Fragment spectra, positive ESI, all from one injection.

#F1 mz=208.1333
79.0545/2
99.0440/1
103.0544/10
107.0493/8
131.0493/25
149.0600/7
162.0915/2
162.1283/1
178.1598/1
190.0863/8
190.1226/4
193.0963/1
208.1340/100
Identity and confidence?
Fragment formulas: 149.0600 C9H9O2+, 131.0493 C9H7O+, 107.0493 C7H7O+, 103.0544 C8H7+. The ion is C12H18NO2+. Observed at 98 s.

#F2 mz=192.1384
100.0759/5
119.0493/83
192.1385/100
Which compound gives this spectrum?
Assigned ions: 119.0493 C8H7O+, 100.0759 C5H10NO+. The ion is C12H18NO+. Likely class: Benzene and substituted derivatives. Observed at 97 s.

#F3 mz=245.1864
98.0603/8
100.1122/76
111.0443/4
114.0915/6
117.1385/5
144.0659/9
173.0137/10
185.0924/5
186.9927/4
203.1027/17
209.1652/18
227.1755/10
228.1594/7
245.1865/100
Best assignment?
Fragments: 227.1755 C12H23N2O2+, 209.1652 C12H21N2O+, 100.1122 C6H14N+. Ion C12H25N2O3+, likely [M+H]+ of C12H24N2O3; structure open. Observed at 94 s.
Possible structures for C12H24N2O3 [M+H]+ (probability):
6-(6-aminohexylamino)-6-oxohexanoic acid, NCCCCCCNC(=O)CCCCC(=O)O (in silico) 0.10
something else 0.90

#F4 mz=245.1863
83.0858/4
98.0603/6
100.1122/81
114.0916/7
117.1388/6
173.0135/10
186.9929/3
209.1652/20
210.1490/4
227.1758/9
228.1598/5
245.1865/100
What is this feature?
Ion C12H25N2O3+, likely [M+H]+ of C12H24N2O3; structure open. Observed at 100 s.

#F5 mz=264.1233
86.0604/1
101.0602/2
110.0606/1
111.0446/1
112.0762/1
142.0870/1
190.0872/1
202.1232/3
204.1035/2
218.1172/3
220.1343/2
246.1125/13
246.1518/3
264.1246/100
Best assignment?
Peaks explained: 246.1125 C14H16NO3+, 218.1172 C13H16NO2+, 202.1232 C13H16NO+, 101.0602 C5H9O2+. The ion is C14H18NO4+. Observed at 94 s.

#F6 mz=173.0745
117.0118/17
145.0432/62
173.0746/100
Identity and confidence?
Fragments: 145.0432 C5H9N2OS+, 117.0118 C3H5N2OS+. The ion is C7H13N2OS+. Observed at 93 s.

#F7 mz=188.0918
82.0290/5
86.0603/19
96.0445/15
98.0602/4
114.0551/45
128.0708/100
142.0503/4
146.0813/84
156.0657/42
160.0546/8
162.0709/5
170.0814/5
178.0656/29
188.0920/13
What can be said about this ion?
Main product ions: 146.0813 C6H12NO3+, 128.0708 C6H10NO2+. The ion is C8H14NO4+. Likely class: Organooxygen compounds. Observed at 100 s.

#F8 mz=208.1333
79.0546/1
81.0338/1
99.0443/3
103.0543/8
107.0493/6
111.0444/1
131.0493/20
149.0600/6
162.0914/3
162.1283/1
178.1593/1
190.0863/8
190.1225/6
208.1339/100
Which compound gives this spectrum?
The ion is C12H18NO2+. Observed at 91 s.

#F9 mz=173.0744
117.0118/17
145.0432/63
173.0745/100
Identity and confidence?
Main product ions: 145.0432 C5H9N2OS+, 117.0118 C3H5N2OS+. Ion C7H13N2OS+, likely [M+H]+ of C7H12N2OS; structure open. Observed at 99 s.

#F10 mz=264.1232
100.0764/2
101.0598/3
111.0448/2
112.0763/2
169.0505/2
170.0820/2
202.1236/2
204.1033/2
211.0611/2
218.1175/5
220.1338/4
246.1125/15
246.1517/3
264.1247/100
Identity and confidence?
Main product ions: 246.1125 C14H16NO3+, 220.1338 C13H18NO2+, 218.1175 C13H16NO2+, 202.1236 C13H16NO+, 111.0448 C6H7O2+, 101.0598 C5H9O2+. The ion is C14H18NO4+. Observed at 100 s.

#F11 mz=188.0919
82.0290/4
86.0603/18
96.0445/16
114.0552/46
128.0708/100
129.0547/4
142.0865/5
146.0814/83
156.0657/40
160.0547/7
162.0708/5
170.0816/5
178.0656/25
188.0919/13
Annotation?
Fragment formulas: 146.0814 C6H12NO3+, 128.0708 C6H10NO2+. The ion is C8H14NO4+. Likely class: Organooxygen compounds. Observed at 93 s.

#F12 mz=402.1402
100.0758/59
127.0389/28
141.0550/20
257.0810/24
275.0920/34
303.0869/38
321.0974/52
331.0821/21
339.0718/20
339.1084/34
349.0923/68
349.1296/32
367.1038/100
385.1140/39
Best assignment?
The ion is C17H24NO10+. Observed at 94 s.

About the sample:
Source given for the study: environmental samples
Acquired on: Q Exactive
Study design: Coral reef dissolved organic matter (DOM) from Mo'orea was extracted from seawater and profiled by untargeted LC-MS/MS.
Material: seawater DOM (PPL extract)
Method: Q Exactive LC-MS/MS, PPL extract
Setting: coral reef, Mo'orea
Project: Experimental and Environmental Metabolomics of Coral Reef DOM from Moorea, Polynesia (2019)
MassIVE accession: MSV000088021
